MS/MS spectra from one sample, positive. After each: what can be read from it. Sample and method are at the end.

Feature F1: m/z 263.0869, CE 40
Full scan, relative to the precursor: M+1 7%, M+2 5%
263.0863 (100, precursor), 245.0763 (25, C9H13N2O6+ (H2O lost)), 228.0502 (14, C9H10NO6+ (H2O + NH3 lost)), 217.0815 (51, C8H13N2O5+ (CH2O2 lost)), 148.0603 (82, C5H10NO4+), 130.0496 (93, C5H8NO3+), 102.0547 (48, C4H8NO2+), 100.9881 (24), 98.9840 (41), 88.0393 (19, C3H6NO2+), 84.0442 (100, C4H6NO+), 81.0333 (12, C5H5O+), 74.0234 (37, C2H4NO2+), 70.0286 (53, C3H4NO+)
Interpretation: Likely formula C9H14N2O7 ([M+H]+, ion C9H15N2O7+). Eluted at 10.7 min.
Chance of each structure for C9H14N2O7 [M+H]+: beta-Asp-Glu, NC(CC(=O)NC(CCC(=O)O)C(=O)O)C(=O)O, p=0.28; Asp-Glu, NC(CC(=O)O)C(=O)NC(CCC(=O)O)C(=O)O, p=0.04; not listed, p=0.68

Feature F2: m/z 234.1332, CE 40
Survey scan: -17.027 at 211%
217.1068 (100, C10H17O5+ (NH3 lost)), 217.0838 (6), 199.0958 (5, C10H15O4+ (H2O + NH3 lost)), 178.1212 (3), 175.0338 (3), 174.1124 (3), 173.0808 (36, C8H13O4+ (C2H7NO lost)), 155.0701 (37, C8H11O3+ (C2H9NO2 lost)), 129.0543 (4, C6H9O3+), 111.0437 (29, C6H7O2+), 101.0595 (8, C5H9O2+), 89.0593 (5, C4H9O2+), 83.0490 (9, C5H7O+)
Interpretation: Ion formula C10H20NO5+; adduct and structure open. Eluted at 11.0 min.

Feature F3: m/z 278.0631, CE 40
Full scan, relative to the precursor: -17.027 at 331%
261.0358 (41, C6H14O9P+ (NH3 lost)), 236.9382 (63), 218.9280 (18), 149.0639 (43), 148.0603 (47), 131.0534 (23), 130.0495 (23), 127.0388 (31, C6H7O3+), 109.0284 (17, C6H5O2+), 102.0549 (16), 98.9840 (100, H4O4P+), 85.0476 (43), 84.0442 (83), 81.0336 (25, C5H5O+)
Interpretation: Ion formula C6H17NO9P+; adduct and structure open. Eluted at 10.6 min.

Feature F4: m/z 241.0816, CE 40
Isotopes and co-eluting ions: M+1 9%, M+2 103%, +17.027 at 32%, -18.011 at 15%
199.0709 (27, C8H11N2O4+ (C2H2O lost)), 195.0764 (96, C9H11N2O3+ (CH2O2 lost)), 171.1125 (82), 157.0608 (56, C6H9N2O3+ (C4H4O2 lost)), 154.0497 (79, C7H8NO3+ (C3H5NO2 lost)), 153.0657 (80, C7H9N2O2+ (C3H4O3 lost)), 136.0392 (100, C7H6NO2+), 125.1071 (58, C7H13N2+), 125.0709 (56, C6H9N2O+), 115.0500 (54, C4H7N2O2+), 112.0390 (46, C5H6NO2+), 87.0551 (30, C3H7N2O+), 85.0283 (30, C4H5O2+), 70.0287 (46, C3H4NO+)
Interpretation: Ion formula C10H13N2O5+; adduct and structure open. Eluted at 10.8 min.

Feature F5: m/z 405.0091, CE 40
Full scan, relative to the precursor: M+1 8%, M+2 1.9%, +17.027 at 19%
227.0668 (2), 176.9955 (1, C5H6O5P+), 130.0500 (1), 113.0347 (5, C4H5N2O2+), 97.0283 (100, C5H5O2+), 84.0445 (1), 69.0334 (4, C4H5O+)
Interpretation: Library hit: Uridine 5'-diphosphate; C9H14N2O12P2; [M+H]+; n1(C2OC(COP(=O)(O)OP(=O)(O)O)C(O)C2O)ccc(=O)[nH]c1=O. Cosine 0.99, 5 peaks. Eluted at 10.5 min.

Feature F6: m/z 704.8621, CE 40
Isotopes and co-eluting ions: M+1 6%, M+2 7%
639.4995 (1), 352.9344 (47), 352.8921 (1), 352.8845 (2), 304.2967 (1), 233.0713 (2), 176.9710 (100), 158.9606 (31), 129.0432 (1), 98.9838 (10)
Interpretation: No confident match or formula. Eluted at 11.0 min.

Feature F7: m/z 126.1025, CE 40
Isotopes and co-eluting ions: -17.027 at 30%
126.1024 (32, precursor), 109.0760 (100, C6H9N2+ (NH3 lost)), 108.0443 (6), 97.0759 (6, C5H9N2+ (CH3N lost)), 85.0475 (2), 84.0441 (2), 82.0651 (1), 80.0492 (2), 68.0494 (4, C4H6N+ (C2H6N2 lost))
Interpretation: Ion formula C6H12N3+; adduct and structure open. Eluted at 11.1 min.

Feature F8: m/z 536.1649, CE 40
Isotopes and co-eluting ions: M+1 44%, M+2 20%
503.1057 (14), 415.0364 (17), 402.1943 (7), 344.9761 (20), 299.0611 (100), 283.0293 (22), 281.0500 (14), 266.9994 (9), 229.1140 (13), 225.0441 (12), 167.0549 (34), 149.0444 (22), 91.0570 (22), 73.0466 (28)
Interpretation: Unassigned. Eluted at 10.7 min.

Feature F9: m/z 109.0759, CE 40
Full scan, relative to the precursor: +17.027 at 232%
109.0760 (100, precursor), 82.0649 (6, C5H8N+ (HCN lost)), 81.0699 (9), 79.0541 (3), 70.0067 (2), 68.0494 (15, C4H6N+ (C2H3N lost)), 67.0541 (20, C5H7+ (CH2N2 lost))
Interpretation: Ion formula C6H9N2+; adduct and structure open. Eluted at 11.0 min.

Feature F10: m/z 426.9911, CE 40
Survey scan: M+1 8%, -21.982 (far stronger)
426.9902 (100, precursor), 347.0251 (45, C9H13N2NaO9P+ (HPO3 lost)), 329.0147 (37, C9H11N2NaO8P+ (H3PO4 lost)), 314.9627 (10), 304.2888 (16), 298.0513 (9), 296.9525 (28), 249.0472 (40), 216.9867 (12, C5H7NaO6P+), 200.9322 (90), 120.9658 (29), 119.0104 (12, C5H4NaO2+), 97.0284 (35, C5H5O2+), 84.0445 (6)
Interpretation: Level 3: C9H14N2O12P2 | [M+Na]+ | Uridine 5'-diphosphate or isomer | O=c1ccn(C2OC(COP(=O)(O)OP(=O)(O)O)C(O)C2O)c(=O)[nH]1. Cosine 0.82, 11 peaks. Eluted at 10.4 min.

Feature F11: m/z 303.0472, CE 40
303.0477 (22, precursor), 187.0603 (22), 169.0491 (50), 151.0390 (75, C8H7O3+), 127.0391 (28, C6H7O3+), 123.0442 (28, C7H7O2+), 111.0439 (19, C6H7O2+), 103.0390 (16), 98.9840 (100, H4O4P+), 97.0284 (49), 95.0492 (19, C6H7O+), 85.0283 (17, C4H5O2+), 81.0335 (22, C5H5O+), 69.0334 (29, C4H5O+)
Interpretation: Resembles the [M+H]+ spectrum of Glucose 6-phosphate (O=C(C(O)CO)C(O)C(O)COP(=O)(O)O, m/z 261.0370); the precursor differs by +C2H2O. Formula C8H15O10P, [M+H]+. Treat the relationship as a lead only. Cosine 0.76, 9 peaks. Eluted at 10.3 min.

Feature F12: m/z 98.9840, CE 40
98.9840 (100, precursor), 80.9735 (3, H2O3P+ (H2O lost)), 72.9596 (1)
Interpretation: Ion formula H4O4P+; adduct and structure open. Possibly formed in the source. Eluted at 10.8 min.

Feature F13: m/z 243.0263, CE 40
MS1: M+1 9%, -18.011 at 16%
243.0263 (13, precursor), 225.0151 (5, C6H10O7P+ (H2O lost)), 145.0495 (6, C6H9O4+ (H3PO4 lost)), 127.0390 (36, C6H7O3+), 109.0284 (56, C6H5O2+), 99.0441 (5, C5H7O2+), 98.9841 (100, H4O4P+), 97.0283 (9, C5H5O2+), 85.0284 (24, C4H5O2+), 84.0807 (2), 81.0335 (15, C5H5O+), 71.0490 (2), 69.0335 (28, C4H5O+), 57.0337 (4, C3H5O+)
Interpretation: Ion formula C6H12O8P+; adduct and structure open. Eluted at 10.3 min.

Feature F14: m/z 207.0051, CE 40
207.0051 (35, precursor), 166.0974 (12), 165.1132 (65), 148.0870 (16), 127.0386 (27, C6H7O3+ (HPO3 lost)), 124.0867 (21), 115.9648 (6), 109.0283 (100, C6H5O2+ (H3PO4 lost)), 99.0439 (23, C5H7O2+), 98.9841 (27, H4O4P+), 84.0445 (4), 83.0601 (21), 81.0333 (82, C5H5O+), 53.0387 (36, C4H5+)
Interpretation: Ion formula C6H8O6P+; adduct and structure open. Eluted at 10.6 min.

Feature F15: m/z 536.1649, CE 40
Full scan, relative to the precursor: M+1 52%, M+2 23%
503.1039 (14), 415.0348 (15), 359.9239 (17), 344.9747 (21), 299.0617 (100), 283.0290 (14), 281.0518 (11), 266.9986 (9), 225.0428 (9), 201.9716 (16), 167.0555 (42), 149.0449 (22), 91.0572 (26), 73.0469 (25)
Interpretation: No annotation. Eluted at 11.1 min.

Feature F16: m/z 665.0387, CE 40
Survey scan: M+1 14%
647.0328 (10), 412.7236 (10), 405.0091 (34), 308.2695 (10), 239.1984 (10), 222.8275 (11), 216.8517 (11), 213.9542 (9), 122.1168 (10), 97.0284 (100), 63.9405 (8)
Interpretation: No annotation. Eluted at 10.4 min.

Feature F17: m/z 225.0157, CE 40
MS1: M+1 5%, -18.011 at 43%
225.0188 (3), 166.0582 (5), 127.0388 (100, C6H7O3+ (H3PO4 lost)), 109.0285 (22, C6H5O2+), 105.0335 (2), 99.0439 (8, C5H7O2+), 98.9840 (10, H4O4P+), 94.0733 (5), 93.0699 (5), 91.0543 (2), 85.0285 (3), 81.0333 (9, C5H5O+), 79.0543 (3), 69.0335 (17, C4H5O+)
Interpretation: Ion formula C6H10O7P+; adduct and structure open. Eluted at 10.6 min.

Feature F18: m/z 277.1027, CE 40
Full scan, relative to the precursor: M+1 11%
277.1028 (22, precursor), 260.0772 (5, C10H14NO7+ (NH3 lost)), 258.9200 (6), 235.1887 (5), 214.0702 (8, C9H12NO5+ (CH5NO2 lost)), 210.0690 (2), 196.0605 (4, C9H10NO4+ (CH7NO3 lost)), 168.0657 (10, C8H10NO3+), 148.0602 (61, C5H10NO4+), 130.0498 (41, C5H8NO3+), 102.0548 (27, C4H8NO2+), 85.0282 (5, C4H5O2+), 84.0443 (100, C4H6NO+), 56.0497 (3, C3H6N+)
Interpretation: Neutral formula C10H16N2O7 ([M+H]+); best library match .gamma.-Glutamyl-L-glutamic Acid, SMILES NC(CCC(=O)NC(CCC(=O)O)C(=O)O)C(=O)O. Stereochemistry is not determined. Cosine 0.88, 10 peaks. Eluted at 10.6 min.

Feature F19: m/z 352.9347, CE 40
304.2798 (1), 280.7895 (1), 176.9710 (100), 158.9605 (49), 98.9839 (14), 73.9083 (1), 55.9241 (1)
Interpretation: Unassigned. Eluted at 10.6 min.

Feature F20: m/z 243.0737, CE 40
243.0711 (11, precursor), 240.1700 (6), 185.1283 (8), 145.0970 (44, C6H13N2O2+ (H3PO4 lost)), 128.0704 (100, C6H10NO2+), 109.0282 (7, C6H5O2+), 98.9840 (51, H4O4P+), 97.0282 (8, C5H5O2+), 88.0392 (9, C3H6NO2+), 84.0807 (14, C5H10N+), 82.0650 (49, C5H8N+), 81.0335 (8, C5H5O+), 74.0235 (6, C2H4NO2+), 55.0545 (9, C4H7+)
Interpretation: Likely formula C6H15N2O6P ([M+H]+, ion C6H16N2O6P+). Eluted at 10.6 min.
Chance of each structure for C6H15N2O6P [M+H]+: 5-phosphonooxy-lysine, NCC(CCC(N)C(=O)O)OP(=O)(O)O, p=0.33; not listed, p=0.67

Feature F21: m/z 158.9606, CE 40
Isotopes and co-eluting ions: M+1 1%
158.9606 (100, precursor), 140.9499 (3, CH3O4P2+ (H2O lost)), 112.9550 (1, H3O3P2+ (CH2O2 lost)), 98.9839 (1), 97.0049 (2), 78.9943 (6), 64.9786 (2), 60.9840 (1), 50.9996 (1)
Interpretation: Ion formula CH5O5P2+; adduct and structure open. Likely class: Organic phosphonic acids and derivatives. Eluted at 10.9 min.
Chance of each structure: Medronic acid, O=P(O)(O)CP(=O)(O)O as [M+H-H2O]+, p=0.30; O=P1(O)CP(=O)(O)O1 as [M+H]+, p=0.13; O=P(=O)CP(=O)(O)O as [M+H]+, p=0.08; CP1(=O)OP(=O)(O)O1 as [M+H]+, p=0.04; not listed, p=0.45

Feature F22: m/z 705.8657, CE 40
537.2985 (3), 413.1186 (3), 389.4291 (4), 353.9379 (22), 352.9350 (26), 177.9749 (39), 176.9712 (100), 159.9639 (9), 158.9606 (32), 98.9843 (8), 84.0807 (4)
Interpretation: Unassigned. Eluted at 10.9 min.

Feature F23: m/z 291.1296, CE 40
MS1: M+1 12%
291.1294 (100, precursor), 273.1187 (10, C10H17N4O5+ (H2O lost)), 246.1084 (9, C9H16N3O5+ (CH3NO lost)), 176.0662 (14, C5H10N3O4+), 159.0764 (11, C6H11N2O3+), 158.0919 (6), 158.0558 (7, C5H8N3O3+), 134.0444 (7, C4H8NO4+), 133.0972 (12, C5H13N2O2+), 131.0450 (7, C4H7N2O3+), 116.0705 (40, C5H10NO2+), 115.0868 (11, C5H11N2O+), 88.0392 (22, C3H6NO2+), 70.0651 (97, C4H8N+)
Interpretation: [M+H]+ of C10H18N4O6. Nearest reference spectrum Argininosuccinic acid, N=C(NCCCC(N)C(=O)O)NC(CC(=O)O)C(=O)O; the fit is partial, so an isomer is as likely. Eluted at 10.4 min.

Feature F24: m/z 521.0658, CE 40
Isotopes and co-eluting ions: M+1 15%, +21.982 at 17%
466.5477 (4), 261.0363 (29, C6H14O9P+), 243.0265 (10, C6H12O8P+), 225.0152 (7, C6H10O7P+), 127.0385 (21, C6H7O3+), 109.0281 (17, C6H5O2+), 98.9840 (100, H4O4P+), 85.0280 (7, C4H5O2+), 81.0331 (19, C5H5O+), 74.9457 (4), 69.0331 (5, C4H5O+)
Interpretation: Ion formula C12H27O18P2+; adduct and structure open. Eluted at 10.7 min.
Chance of each structure for C6H13O9P [2M+H]+: Glucose 6-phosphate, O=P(O)(O)OCC1OC(O)C(O)C(O)C1O, p=0.38; not listed, p=0.62

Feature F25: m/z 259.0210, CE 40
259.0217 (5, precursor), 235.9625 (10), 213.0166 (5, C5H10O7P+ (CH2O2 lost)), 170.9417 (4), 125.0223 (4), 115.0389 (9, C5H7O3+), 98.9841 (100, H4O4P+), 97.0281 (12, C5H5O2+), 85.0281 (7, C4H5O2+), 81.0025 (3)
Interpretation: Ion formula C6H12O9P+; adduct and structure open. Eluted at 11.3 min.

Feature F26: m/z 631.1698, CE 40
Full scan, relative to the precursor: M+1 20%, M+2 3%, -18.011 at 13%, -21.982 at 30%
589.4622 (4), 327.1220 (7), 327.0793 (100, C11H16N2NaO8+), 304.3059 (6), 304.2718 (6), 198.2276 (4), 198.0372 (18, C6H9NNaO5+), 191.9894 (4), 180.0269 (5, C6H7NNaO4+), 170.0423 (9, C5H9NNaO4+), 152.0314 (4, C5H7NNaO3+), 129.1017 (8, C6H13N2O+), 86.0966 (4, C5H12N+), 84.0808 (6, C5H10N+)
Interpretation: Ion formula C22H32N4NaO16+; adduct and structure open. Eluted at 10.7 min.

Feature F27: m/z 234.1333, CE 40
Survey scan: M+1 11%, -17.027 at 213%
217.1066 (100, C10H17O5+ (NH3 lost)), 199.0959 (7, C10H15O4+ (H2O + NH3 lost)), 178.1218 (4), 173.0806 (33, C8H13O4+ (C2H7NO lost)), 155.0702 (31, C8H11O3+ (C2H9NO2 lost)), 152.0361 (4), 144.9929 (49), 129.0542 (5, C6H9O3+), 112.0733 (6), 111.0439 (28, C6H7O2+), 101.0595 (8, C5H9O2+), 89.0596 (5, C4H9O2+), 83.0491 (9, C5H7O+), 57.0698 (4, C4H9+)
Interpretation: Ion formula C10H20NO5+; adduct and structure open. Eluted at 10.7 min.

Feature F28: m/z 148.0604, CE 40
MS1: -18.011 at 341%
148.0607 (10, precursor), 130.0494 (29, C5H8NO3+ (H2O lost)), 104.1068 (12), 102.0551 (32, C4H8NO2+ (CH2O2 lost)), 100.0756 (38), 85.0476 (11), 84.0444 (100, C4H6NO+ (CH2O2 + H2O lost)), 60.0809 (6, C3H10N+ (C2O4 lost))
Interpretation: C5H9NO4, seen as [M+H]+; assigned to glutamic acid, NC(CCC(=O)O)C(=O)O. Eluted at 11.2 min.
Chance of each structure for C5H9NO4 [M+H]+: glutamic acid, NC(CCC(=O)O)C(=O)O, p=0.91; not listed, p=0.09

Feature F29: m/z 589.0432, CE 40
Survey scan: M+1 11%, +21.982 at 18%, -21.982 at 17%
426.9919 (100, C9H14N2NaO12P2+), 347.0255 (13), 329.0121 (11), 257.9979 (6), 249.0499 (9), 234.0934 (8), 200.9327 (30), 120.9660 (9), 97.0287 (10, C5H5O2+)
Interpretation: Level 2: Uridine diphosphate glucose | C15H24N2O17P2 | [M+Na]+ | O=c1ccn(C2OC(COP(=O)(O)OP(=O)(O)OC3OC(CO)C(O)C(O)C3O)C(O)C2O)c(=O)[nH]1 Isomers are not excluded. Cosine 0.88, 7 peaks. Eluted at 10.4 min.

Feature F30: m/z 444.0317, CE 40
243.8595 (1), 227.9819 (1), 227.9427 (2), 153.0405 (6, C5H5N4O2+), 152.0566 (100, C5H6N5O+ protonated guanine), 135.0296 (6), 110.0351 (2, C4H4N3O+), 97.1101 (1), 97.0283 (6, C5H5O2+), 97.0061 (1), 59.9675 (1)
Interpretation: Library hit: Guanosine diphosphate; C10H15N5O11P2; [M+H]+; Nc1nc(=O)c2ncn(C3OC(COP(=O)(O)OP(=O)(O)O)C(O)C3O)c2[nH]1. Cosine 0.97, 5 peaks. Eluted at 11.3 min.

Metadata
Acquired on: Thermo Q Exactive HF-X Orbitrap
Run details: method: data-dependent MS/MS, positive mode; run type: pooled QC; chromatography: HILIC; SeQuant ZIC- pHILIC (150 x 2.1mm,5um); material: Brain
Title: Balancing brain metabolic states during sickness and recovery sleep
